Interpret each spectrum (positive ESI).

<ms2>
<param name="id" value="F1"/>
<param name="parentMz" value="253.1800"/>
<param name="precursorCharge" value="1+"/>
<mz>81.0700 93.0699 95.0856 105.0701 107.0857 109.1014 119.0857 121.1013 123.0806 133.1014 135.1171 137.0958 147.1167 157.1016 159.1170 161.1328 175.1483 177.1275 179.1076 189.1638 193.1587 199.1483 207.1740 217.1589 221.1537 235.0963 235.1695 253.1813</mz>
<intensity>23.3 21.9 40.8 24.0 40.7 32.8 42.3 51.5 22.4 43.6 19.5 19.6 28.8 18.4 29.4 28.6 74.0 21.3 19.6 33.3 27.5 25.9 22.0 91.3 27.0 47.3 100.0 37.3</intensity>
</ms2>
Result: Ion formula C15H25O3+; adduct and structure open. Eluted at 8.9 min.
Peak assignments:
  253.1813: C15H25O3+ precursor
  235.1695: C15H23O2+ (H2O lost)
  221.1537: C14H21O2+ (CH4O lost)
  217.1589: C15H21O+ (2 H2O lost)
  207.1740: C14H23O+ (CH2O2 lost)
  199.1483: C15H19+ (3 H2O lost)
  193.1587: C13H21O+ (C2H4O2 lost)
  189.1638: C14H21+ (CH2O2 + H2O lost)
  179.1076: C11H15O2+ (C4H10O lost)
  177.1275: C12H17O+ (C3H8O2 lost)
  175.1483: C13H19+ (C2H6O3 lost)
  161.1328: C12H17+ (C3H8O3 lost)
  159.1170: C12H15+ (C3H10O3 lost)
  157.1016: C12H13+ (C3H12O3 lost)
  147.1167: C11H15+
  137.0958: C9H13O+
  135.1171: C10H15+
  133.1014: C10H13+
  123.0806: C8H11O+
  121.1013: C9H13+
  119.0857: C9H11+
  109.1014: C8H13+
  107.0857: C8H11+
  105.0701: C8H9+
  95.0856: C7H11+
  93.0699: C7H9+
  81.0700: C6H9+

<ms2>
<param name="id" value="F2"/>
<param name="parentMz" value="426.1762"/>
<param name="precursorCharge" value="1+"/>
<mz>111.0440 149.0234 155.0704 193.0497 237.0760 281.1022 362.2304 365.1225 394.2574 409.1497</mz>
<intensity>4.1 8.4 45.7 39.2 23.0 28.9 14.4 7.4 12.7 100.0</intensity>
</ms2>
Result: Likely formula C20H24O9 ([M+NH4]+, ion C20H28NO9+). Likely class: Carboxylic acids and derivatives. Eluted at 8.9 min.
Peak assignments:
  409.1497: C20H25O9+ (NH3 lost)
  365.1225: C18H21O8+ (C2H7NO lost)
  281.1022: C14H17O6+
  237.0760: C12H13O5+
  193.0497: C10H9O4+
  155.0704: C8H11O3+
  149.0234: C8H5O3+
  111.0440: C6H7O2+
Ranked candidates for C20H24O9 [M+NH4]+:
  O=C1CCCCC(=O)OCCOC(=O)c2cccc(c2)C(=O)OCCOCCO1: 10%
  O=C1CCCCC(=O)OCCOC(=O)c2ccccc2C(=O)OCCOCCO1: 5%
  not listed: 85%

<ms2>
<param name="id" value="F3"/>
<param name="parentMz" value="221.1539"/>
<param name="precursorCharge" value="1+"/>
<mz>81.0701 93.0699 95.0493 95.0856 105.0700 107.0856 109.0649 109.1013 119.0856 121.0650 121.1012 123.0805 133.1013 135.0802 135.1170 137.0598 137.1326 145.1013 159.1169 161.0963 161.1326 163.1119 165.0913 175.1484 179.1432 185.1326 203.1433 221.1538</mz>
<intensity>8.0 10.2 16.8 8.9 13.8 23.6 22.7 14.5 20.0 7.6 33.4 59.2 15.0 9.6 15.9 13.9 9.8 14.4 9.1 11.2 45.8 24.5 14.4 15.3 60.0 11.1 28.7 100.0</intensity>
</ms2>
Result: Ion formula C14H21O2+; adduct and structure open. Eluted at 8.9 min.
Peak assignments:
  221.1538: C14H21O2+ precursor
  203.1433: C14H19O+ (H2O lost)
  185.1326: C14H17+ (2 H2O lost)
  179.1432: C12H19O+ (C2H2O lost)
  175.1484: C13H19+ (CH2O2 lost)
  165.0913: C10H13O2+ (C4H8 lost)
  163.1119: C11H15O+ (C3H6O lost)
  161.1326: C12H17+ (C2H4O2 lost)
  161.0963: C11H13O+ (C3H8O lost)
  159.1169: C12H15+ (C2H6O2 lost)
  145.1013: C11H13+ (C3H8O2 lost)
  137.1326: C10H17+ (C4H4O2 lost)
  137.0598: C8H9O2+ (C6H12 lost)
  135.1170: C10H15+ (C4H6O2 lost)
  135.0802: C9H11O+ (C5H10O lost)
  133.1013: C10H13+ (C4H8O2 lost)
  123.0805: C8H11O+ (C6H10O lost)
  121.1012: C9H13+
  121.0650: C8H9O+
  119.0856: C9H11+
  109.1013: C8H13+
  109.0649: C7H9O+
  107.0856: C8H11+
  105.0700: C8H9+
  95.0856: C7H11+
  95.0493: C6H7O+
  93.0699: C7H9+
  81.0701: C6H9+

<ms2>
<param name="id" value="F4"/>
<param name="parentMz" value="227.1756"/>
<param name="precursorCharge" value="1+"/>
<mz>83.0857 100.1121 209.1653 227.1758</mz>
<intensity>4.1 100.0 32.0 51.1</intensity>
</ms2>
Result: Ion formula C12H23N2O2+; adduct and structure open. Eluted at 9.0 min.
Peak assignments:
  227.1758: C12H23N2O2+ precursor
  209.1653: C12H21N2O+ (H2O lost)
  100.1121: C6H14N+
  83.0857: C6H11+

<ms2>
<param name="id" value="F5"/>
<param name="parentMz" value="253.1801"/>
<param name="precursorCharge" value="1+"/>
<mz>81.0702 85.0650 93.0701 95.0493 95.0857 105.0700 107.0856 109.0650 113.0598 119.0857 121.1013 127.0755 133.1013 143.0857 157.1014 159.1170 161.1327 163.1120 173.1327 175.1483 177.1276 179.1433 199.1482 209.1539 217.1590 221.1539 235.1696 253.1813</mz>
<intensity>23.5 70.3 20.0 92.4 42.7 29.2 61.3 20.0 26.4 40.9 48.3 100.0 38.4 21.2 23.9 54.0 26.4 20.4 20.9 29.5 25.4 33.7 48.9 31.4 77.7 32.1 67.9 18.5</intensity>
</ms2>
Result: Ion formula C15H25O3+; adduct and structure open. Eluted at 9.0 min.
Peak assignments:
  253.1813: C15H25O3+ precursor
  235.1696: C15H23O2+ (H2O lost)
  221.1539: C14H21O2+ (CH4O lost)
  217.1590: C15H21O+ (2 H2O lost)
  209.1539: C13H21O2+ (C2H4O lost)
  199.1482: C15H19+ (3 H2O lost)
  179.1433: C12H19O+ (C3H6O2 lost)
  177.1276: C12H17O+ (C3H8O2 lost)
  175.1483: C13H19+ (C2H6O3 lost)
  173.1327: C13H17+ (C2H8O3 lost)
  163.1120: C11H15O+ (C4H10O2 lost)
  161.1327: C12H17+ (C3H8O3 lost)
  159.1170: C12H15+ (C3H10O3 lost)
  157.1014: C12H13+ (C3H12O3 lost)
  133.1013: C10H13+
  127.0755: C7H11O2+
  121.1013: C9H13+
  119.0857: C9H11+
  113.0598: C6H9O2+
  109.0650: C7H9O+
  107.0856: C8H11+
  105.0700: C8H9+
  95.0857: C7H11+
  95.0493: C6H7O+
  93.0701: C7H9+
  85.0650: C5H9O+
  81.0702: C6H9+

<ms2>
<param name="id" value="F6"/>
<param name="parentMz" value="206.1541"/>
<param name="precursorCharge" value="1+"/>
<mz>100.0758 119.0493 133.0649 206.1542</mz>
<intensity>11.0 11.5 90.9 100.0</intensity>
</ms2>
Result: Likely formula C13H19NO ([M+H]+, ion C13H20NO+). Eluted at 9.0 min.
Peak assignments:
  206.1542: C13H20NO+ precursor
  133.0649: C9H9O+ (C4H11N lost)
  119.0493: C8H7O+ (C5H13N lost)
  100.0758: C5H10NO+

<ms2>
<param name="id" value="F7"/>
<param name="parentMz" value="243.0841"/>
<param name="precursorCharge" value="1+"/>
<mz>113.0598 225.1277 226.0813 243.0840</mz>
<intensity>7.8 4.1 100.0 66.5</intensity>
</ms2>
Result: Likely formula C15H14OS ([M+H]+, ion C15H15OS+). Eluted at 9.0 min.
Peak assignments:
  243.0840: C15H15OS+ precursor
  226.0813: C15H14S+•
Ranked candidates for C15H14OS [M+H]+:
  9,9-dimethylthioxanthene 10-oxide, CC1(C)c2ccccc2S(=O)c2ccccc21: 10%
  2,7-dimethyl-9H-thioxanthene 10-oxide, Cc1ccc2c(c1)Cc1cc(C)ccc1S2=O: 7%
  2-ethyl-8-methyldibenzothiophene 5-oxide, CCc1ccc2c(c1)-c1cc(C)ccc1S2=O: 4%
  1,2-dimethyl-9H-thioxanthene 10-oxide, Cc1ccc2c(c1C)Cc1ccccc1S2=O: 4%
  not listed: 75%

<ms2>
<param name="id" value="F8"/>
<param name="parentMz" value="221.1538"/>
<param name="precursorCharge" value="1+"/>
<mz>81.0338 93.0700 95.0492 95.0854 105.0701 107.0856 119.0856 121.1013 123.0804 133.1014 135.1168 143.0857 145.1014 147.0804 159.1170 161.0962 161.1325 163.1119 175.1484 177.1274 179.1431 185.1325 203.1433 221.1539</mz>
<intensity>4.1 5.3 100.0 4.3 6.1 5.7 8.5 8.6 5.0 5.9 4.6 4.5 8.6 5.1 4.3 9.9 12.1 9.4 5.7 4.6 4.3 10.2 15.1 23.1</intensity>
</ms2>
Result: Ion formula C14H21O2+; adduct and structure open. Eluted at 9.0 min.
Peak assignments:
  221.1539: C14H21O2+ precursor
  203.1433: C14H19O+ (H2O lost)
  185.1325: C14H17+ (2 H2O lost)
  179.1431: C12H19O+ (C2H2O lost)
  177.1274: C12H17O+ (C2H4O lost)
  175.1484: C13H19+ (CH2O2 lost)
  163.1119: C11H15O+ (C3H6O lost)
  161.1325: C12H17+ (C2H4O2 lost)
  161.0962: C11H13O+ (C3H8O lost)
  159.1170: C12H15+ (C2H6O2 lost)
  147.0804: C10H11O+ (C4H10O lost)
  145.1014: C11H13+ (C3H8O2 lost)
  143.0857: C11H11+ (C3H10O2 lost)
  135.1168: C10H15+ (C4H6O2 lost)
  133.1014: C10H13+ (C4H8O2 lost)
  123.0804: C8H11O+ (C6H10O lost)
  121.1013: C9H13+
  119.0856: C9H11+
  107.0856: C8H11+
  105.0701: C8H9+
  95.0854: C7H11+
  95.0492: C6H7O+
  93.0700: C7H9+
  81.0338: C5H5O+

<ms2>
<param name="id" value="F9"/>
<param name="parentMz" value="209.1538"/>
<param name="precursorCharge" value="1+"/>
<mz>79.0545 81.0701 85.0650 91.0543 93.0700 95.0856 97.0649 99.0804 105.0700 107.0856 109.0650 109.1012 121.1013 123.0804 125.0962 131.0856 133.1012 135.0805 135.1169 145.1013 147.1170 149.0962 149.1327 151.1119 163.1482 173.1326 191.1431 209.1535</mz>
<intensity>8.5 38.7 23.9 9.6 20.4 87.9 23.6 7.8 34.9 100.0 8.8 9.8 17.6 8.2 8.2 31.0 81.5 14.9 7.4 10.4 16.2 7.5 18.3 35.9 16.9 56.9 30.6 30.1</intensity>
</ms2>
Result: Ion formula C13H21O2+; adduct and structure open. Eluted at 9.0 min.
Peak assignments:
  209.1535: C13H21O2+ precursor
  191.1431: C13H19O+ (H2O lost)
  173.1326: C13H17+ (2 H2O lost)
  163.1482: C12H19+ (CH2O2 lost)
  151.1119: C10H15O+ (C3H6O lost)
  149.1327: C11H17+ (C2H4O2 lost)
  149.0962: C10H13O+ (C3H8O lost)
  147.1170: C11H15+ (C2H6O2 lost)
  145.1013: C11H13+ (C2H8O2 lost)
  135.1169: C10H15+ (C3H6O2 lost)
  135.0805: C9H11O+ (C4H10O lost)
  133.1012: C10H13+ (C3H8O2 lost)
  131.0856: C10H11+ (C3H10O2 lost)
  125.0962: C8H13O+ (C5H8O lost)
  123.0804: C8H11O+ (C5H10O lost)
  121.1013: C9H13+ (C4H8O2 lost)
  109.1012: C8H13+
  109.0650: C7H9O+
  107.0856: C8H11+
  105.0700: C8H9+
  99.0804: C6H11O+
  97.0649: C6H9O+
  95.0856: C7H11+
  93.0700: C7H9+
  91.0543: C7H7+
  85.0650: C5H9O+
  81.0701: C6H9+
  79.0545: C6H7+

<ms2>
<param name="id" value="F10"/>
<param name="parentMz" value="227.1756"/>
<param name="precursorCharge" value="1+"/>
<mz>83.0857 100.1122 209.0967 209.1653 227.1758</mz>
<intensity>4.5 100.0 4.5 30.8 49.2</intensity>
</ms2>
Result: Ion formula C12H23N2O2+; adduct and structure open. Eluted at 9.0 min.
Peak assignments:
  227.1758: C12H23N2O2+ precursor
  209.1653: C12H21N2O+ (H2O lost)
  100.1122: C6H14N+
  83.0857: C6H11+

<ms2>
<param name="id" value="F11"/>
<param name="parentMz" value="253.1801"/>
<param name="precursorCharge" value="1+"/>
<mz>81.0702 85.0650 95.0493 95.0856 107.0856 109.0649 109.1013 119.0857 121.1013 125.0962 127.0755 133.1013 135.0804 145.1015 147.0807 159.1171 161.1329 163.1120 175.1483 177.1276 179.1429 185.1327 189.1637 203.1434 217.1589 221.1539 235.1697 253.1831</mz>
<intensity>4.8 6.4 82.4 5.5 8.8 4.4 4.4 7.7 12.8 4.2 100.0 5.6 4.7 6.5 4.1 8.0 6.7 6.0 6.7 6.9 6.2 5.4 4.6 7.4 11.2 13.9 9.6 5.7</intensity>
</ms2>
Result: Ion formula C15H25O3+; adduct and structure open. Eluted at 9.1 min.
Peak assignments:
  253.1831: C15H25O3+ precursor
  235.1697: C15H23O2+ (H2O lost)
  221.1539: C14H21O2+ (CH4O lost)
  217.1589: C15H21O+ (2 H2O lost)
  203.1434: C14H19O+ (CH6O2 lost)
  189.1637: C14H21+ (CH2O2 + H2O lost)
  185.1327: C14H17+ (CH8O3 lost)
  179.1429: C12H19O+ (C3H6O2 lost)
  177.1276: C12H17O+ (C3H8O2 lost)
  175.1483: C13H19+ (C2H6O3 lost)
  163.1120: C11H15O+ (C4H10O2 lost)
  161.1329: C12H17+ (C3H8O3 lost)
  159.1171: C12H15+ (C3H10O3 lost)
  135.0804: C9H11O+
  133.1013: C10H13+
  127.0755: C7H11O2+
  125.0962: C8H13O+
  121.1013: C9H13+
  119.0857: C9H11+
  109.1013: C8H13+
  109.0649: C7H9O+
  107.0856: C8H11+
  95.0856: C7H11+
  95.0493: C6H7O+
  85.0650: C5H9O+
  81.0702: C6H9+

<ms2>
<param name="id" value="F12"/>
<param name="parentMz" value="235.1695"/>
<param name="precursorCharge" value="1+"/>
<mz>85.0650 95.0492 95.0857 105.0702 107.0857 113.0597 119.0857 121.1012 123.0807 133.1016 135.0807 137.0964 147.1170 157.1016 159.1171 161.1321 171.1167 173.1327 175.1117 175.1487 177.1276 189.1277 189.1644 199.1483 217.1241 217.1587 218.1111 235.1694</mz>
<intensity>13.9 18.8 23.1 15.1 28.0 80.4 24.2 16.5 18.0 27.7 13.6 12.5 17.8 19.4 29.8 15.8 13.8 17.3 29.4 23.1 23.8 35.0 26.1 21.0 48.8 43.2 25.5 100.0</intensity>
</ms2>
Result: Ion formula C15H23O2+; adduct and structure open. Eluted at 9.1 min.
Peak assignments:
  235.1694: C15H23O2+ precursor
  217.1587: C15H21O+ (H2O lost)
  199.1483: C15H19+ (2 H2O lost)
  189.1644: C14H21+ (CH2O2 lost)
  189.1277: C13H17O+ (C2H6O lost)
  177.1276: C12H17O+ (C3H6O lost)
  175.1487: C13H19+ (C2H4O2 lost)
  175.1117: C12H15O+ (C3H8O lost)
  173.1327: C13H17+ (C2H6O2 lost)
  171.1167: C13H15+ (C2H8O2 lost)
  161.1321: C12H17+ (C3H6O2 lost)
  159.1171: C12H15+ (C3H8O2 lost)
  157.1016: C12H13+ (C3H10O2 lost)
  147.1170: C11H15+ (C4H8O2 lost)
  137.0964: C9H13O+ (C6H10O lost)
  135.0807: C9H11O+
  133.1016: C10H13+
  123.0807: C8H11O+
  121.1012: C9H13+
  119.0857: C9H11+
  113.0597: C6H9O2+
  107.0857: C8H11+
  105.0702: C8H9+
  95.0857: C7H11+
  95.0492: C6H7O+
  85.0650: C5H9O+
Ranked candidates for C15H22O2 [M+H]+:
  Valerenic acid, CC(=CC1CCC(C)C2CCC(C)=C12)C(=O)O: 22%
  not listed: 78%

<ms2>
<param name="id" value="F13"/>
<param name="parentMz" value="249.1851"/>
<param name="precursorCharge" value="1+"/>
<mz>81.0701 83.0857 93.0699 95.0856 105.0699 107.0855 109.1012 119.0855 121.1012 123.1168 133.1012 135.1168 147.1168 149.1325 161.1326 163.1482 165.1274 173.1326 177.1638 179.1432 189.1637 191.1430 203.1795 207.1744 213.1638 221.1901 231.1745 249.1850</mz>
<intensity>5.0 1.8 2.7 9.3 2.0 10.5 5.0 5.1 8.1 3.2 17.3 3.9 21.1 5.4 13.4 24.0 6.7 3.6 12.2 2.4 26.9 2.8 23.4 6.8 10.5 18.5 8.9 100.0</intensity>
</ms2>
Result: Ion formula C16H25O2+; adduct and structure open. Eluted at 9.1 min.
Peak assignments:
  249.1850: C16H25O2+ precursor
  231.1745: C16H23O+ (H2O lost)
  221.1901: C15H25O+ (CO lost)
  213.1638: C16H21+ (2 H2O lost)
  207.1744: C14H23O+ (C2H2O lost)
  203.1795: C15H23+ (CH2O2 lost)
  191.1430: C13H19O+ (C3H6O lost)
  189.1637: C14H21+ (C2H4O2 lost)
  179.1432: C12H19O+ (C4H6O lost)
  177.1638: C13H21+ (C3H4O2 lost)
  173.1326: C13H17+ (C3H8O2 lost)
  165.1274: C11H17O+ (C5H8O lost)
  163.1482: C12H19+ (C4H6O2 lost)
  161.1326: C12H17+ (C4H8O2 lost)
  149.1325: C11H17+
  147.1168: C11H15+
  135.1168: C10H15+
  133.1012: C10H13+
  123.1168: C9H15+
  121.1012: C9H13+
  119.0855: C9H11+
  109.1012: C8H13+
  107.0855: C8H11+
  105.0699: C8H9+
  95.0856: C7H11+
  93.0699: C7H9+
  83.0857: C6H11+
  81.0701: C6H9+

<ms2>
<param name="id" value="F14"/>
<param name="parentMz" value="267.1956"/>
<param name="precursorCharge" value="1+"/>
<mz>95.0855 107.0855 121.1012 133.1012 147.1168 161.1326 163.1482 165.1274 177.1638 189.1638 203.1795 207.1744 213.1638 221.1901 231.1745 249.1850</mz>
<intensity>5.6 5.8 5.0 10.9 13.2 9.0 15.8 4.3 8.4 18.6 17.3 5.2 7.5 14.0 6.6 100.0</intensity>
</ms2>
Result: Likely formula C16H26O3 ([M+H]+, ion C16H27O3+). Eluted at 9.1 min.
Peak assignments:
  249.1850: C16H25O2+ (H2O lost)
  231.1745: C16H23O+ (2 H2O lost)
  221.1901: C15H25O+ (CH2O2 lost)
  213.1638: C16H21+ (3 H2O lost)
  207.1744: C14H23O+ (C2H4O2 lost)
  203.1795: C15H23+ (CH2O2 + H2O lost)
  189.1638: C14H21+ (C2H6O3 lost)
  177.1638: C13H21+ (C3H6O3 lost)
  165.1274: C11H17O+
  163.1482: C12H19+
  161.1326: C12H17+
  147.1168: C11H15+
  133.1012: C10H13+
  121.1012: C9H13+
  107.0855: C8H11+
  95.0855: C7H11+

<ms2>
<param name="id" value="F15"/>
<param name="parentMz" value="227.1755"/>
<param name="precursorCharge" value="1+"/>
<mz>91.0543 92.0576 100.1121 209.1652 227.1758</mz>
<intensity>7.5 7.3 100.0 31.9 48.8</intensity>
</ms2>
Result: Ion formula C12H23N2O2+; adduct and structure open. Eluted at 9.1 min.
Peak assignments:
  227.1758: C12H23N2O2+ precursor
  209.1652: C12H21N2O+ (H2O lost)
  100.1121: C6H14N+
  91.0543: C7H7+

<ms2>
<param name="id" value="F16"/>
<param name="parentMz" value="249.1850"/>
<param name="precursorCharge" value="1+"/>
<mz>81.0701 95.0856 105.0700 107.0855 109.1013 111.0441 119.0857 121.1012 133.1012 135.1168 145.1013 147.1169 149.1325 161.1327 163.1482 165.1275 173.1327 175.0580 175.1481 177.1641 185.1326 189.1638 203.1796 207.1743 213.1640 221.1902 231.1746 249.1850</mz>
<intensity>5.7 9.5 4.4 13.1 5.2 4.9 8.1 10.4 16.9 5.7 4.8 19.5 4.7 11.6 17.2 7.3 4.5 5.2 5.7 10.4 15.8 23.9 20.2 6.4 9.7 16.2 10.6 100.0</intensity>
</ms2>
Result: Ion formula C16H25O2+; adduct and structure open. Eluted at 9.2 min.
Peak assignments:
  249.1850: C16H25O2+ precursor
  231.1746: C16H23O+ (H2O lost)
  221.1902: C15H25O+ (CO lost)
  213.1640: C16H21+ (2 H2O lost)
  207.1743: C14H23O+ (C2H2O lost)
  203.1796: C15H23+ (CH2O2 lost)
  189.1638: C14H21+ (C2H4O2 lost)
  185.1326: C14H17+ (C2H8O2 lost)
  177.1641: C13H21+ (C3H4O2 lost)
  175.1481: C13H19+ (C3H6O2 lost)
  173.1327: C13H17+ (C3H8O2 lost)
  165.1275: C11H17O+ (C5H8O lost)
  163.1482: C12H19+ (C4H6O2 lost)
  161.1327: C12H17+ (C4H8O2 lost)
  149.1325: C11H17+
  147.1169: C11H15+
  145.1013: C11H13+
  135.1168: C10H15+
  133.1012: C10H13+
  121.1012: C9H13+
  119.0857: C9H11+
  111.0441: C6H7O2+
  109.1013: C8H13+
  107.0855: C8H11+
  105.0700: C8H9+
  95.0856: C7H11+
  81.0701: C6H9+

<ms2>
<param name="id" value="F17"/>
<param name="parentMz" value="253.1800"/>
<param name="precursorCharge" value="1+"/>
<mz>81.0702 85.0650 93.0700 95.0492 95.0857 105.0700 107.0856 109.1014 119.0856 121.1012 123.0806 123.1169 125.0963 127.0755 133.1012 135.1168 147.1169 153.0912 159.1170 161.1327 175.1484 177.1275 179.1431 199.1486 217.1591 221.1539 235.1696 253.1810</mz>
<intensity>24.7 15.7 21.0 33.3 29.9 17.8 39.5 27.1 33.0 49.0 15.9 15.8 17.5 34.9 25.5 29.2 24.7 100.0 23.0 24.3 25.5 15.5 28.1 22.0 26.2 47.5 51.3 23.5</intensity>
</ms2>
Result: Ion formula C15H25O3+; adduct and structure open. Eluted at 9.3 min.
Peak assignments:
  253.1810: C15H25O3+ precursor
  235.1696: C15H23O2+ (H2O lost)
  221.1539: C14H21O2+ (CH4O lost)
  217.1591: C15H21O+ (2 H2O lost)
  199.1486: C15H19+ (3 H2O lost)
  179.1431: C12H19O+ (C3H6O2 lost)
  177.1275: C12H17O+ (C3H8O2 lost)
  175.1484: C13H19+ (C2H6O3 lost)
  161.1327: C12H17+ (C3H8O3 lost)
  159.1170: C12H15+ (C3H10O3 lost)
  153.0912: C9H13O2+
  147.1169: C11H15+
  135.1168: C10H15+
  133.1012: C10H13+
  127.0755: C7H11O2+
  125.0963: C8H13O+
  123.1169: C9H15+
  123.0806: C8H11O+
  121.1012: C9H13+
  119.0856: C9H11+
  109.1014: C8H13+
  107.0856: C8H11+
  105.0700: C8H9+
  95.0857: C7H11+
  95.0492: C6H7O+
  93.0700: C7H9+
  85.0650: C5H9O+
  81.0702: C6H9+

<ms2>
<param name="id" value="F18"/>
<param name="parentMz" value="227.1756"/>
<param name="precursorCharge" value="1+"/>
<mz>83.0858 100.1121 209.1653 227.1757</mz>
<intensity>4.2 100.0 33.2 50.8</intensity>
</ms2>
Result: Ion formula C12H23N2O2+; adduct and structure open. Eluted at 9.3 min.
Peak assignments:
  227.1757: C12H23N2O2+ precursor
  209.1653: C12H21N2O+ (H2O lost)
  100.1121: C6H14N+
  83.0858: C6H11+

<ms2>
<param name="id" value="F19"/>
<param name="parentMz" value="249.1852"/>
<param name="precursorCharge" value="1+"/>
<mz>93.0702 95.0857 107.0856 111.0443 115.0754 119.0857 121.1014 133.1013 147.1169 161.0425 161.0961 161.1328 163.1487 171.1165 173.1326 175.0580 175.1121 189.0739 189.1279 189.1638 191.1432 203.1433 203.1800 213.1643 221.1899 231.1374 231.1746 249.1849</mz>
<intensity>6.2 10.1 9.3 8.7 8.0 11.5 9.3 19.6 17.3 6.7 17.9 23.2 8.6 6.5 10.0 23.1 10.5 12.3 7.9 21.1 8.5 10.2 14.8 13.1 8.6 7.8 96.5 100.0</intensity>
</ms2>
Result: Likely formula C16H24O2 ([M+H]+, ion C16H25O2+). Eluted at 9.3 min.
Peak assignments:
  249.1849: C16H25O2+ precursor
  231.1746: C16H23O+ (H2O lost)
  221.1899: C15H25O+ (CO lost)
  213.1643: C16H21+ (2 H2O lost)
  203.1800: C15H23+ (CH2O2 lost)
  203.1433: C14H19O+ (C2H6O lost)
  191.1432: C13H19O+ (C3H6O lost)
  189.1638: C14H21+ (C2H4O2 lost)
  189.1279: C13H17O+ (C3H8O lost)
  175.1121: C12H15O+ (C4H10O lost)
  173.1326: C13H17+ (C3H8O2 lost)
  171.1165: C13H15+ (C3H10O2 lost)
  163.1487: C12H19+ (C4H6O2 lost)
  161.1328: C12H17+ (C4H8O2 lost)
  161.0961: C11H13O+ (C5H12O lost)
  147.1169: C11H15+
  133.1013: C10H13+
  121.1014: C9H13+
  119.0857: C9H11+
  115.0754: C6H11O2+
  111.0443: C6H7O2+
  107.0856: C8H11+
  95.0857: C7H11+
  93.0702: C7H9+

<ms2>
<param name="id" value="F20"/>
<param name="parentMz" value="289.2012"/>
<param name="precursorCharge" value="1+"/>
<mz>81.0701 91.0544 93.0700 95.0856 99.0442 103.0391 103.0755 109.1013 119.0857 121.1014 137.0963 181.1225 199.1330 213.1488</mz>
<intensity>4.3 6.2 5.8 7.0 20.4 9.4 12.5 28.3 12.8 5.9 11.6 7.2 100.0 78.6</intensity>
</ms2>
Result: Likely formula C15H28O5 ([M+H]+, ion C15H29O5+). Eluted at 9.4 min.
Peak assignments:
  213.1488: C12H21O3+ (C3H8O2 lost)
  199.1330: C11H19O3+ (C4H10O2 lost)
  137.0963: C9H13O+
  121.1014: C9H13+
  119.0857: C9H11+
  109.1013: C8H13+
  103.0755: C5H11O2+
  103.0391: C4H7O3+
  99.0442: C5H7O2+
  95.0856: C7H11+
  93.0700: C7H9+
  91.0544: C7H7+
  81.0701: C6H9+

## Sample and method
Source given for the study: environmental samples
Mass spectrometer: Q Exactive
Setting: coral reef
Material: reef water dissolved organic matter
Study: Moorea2021 Diel PearlJam Recharge
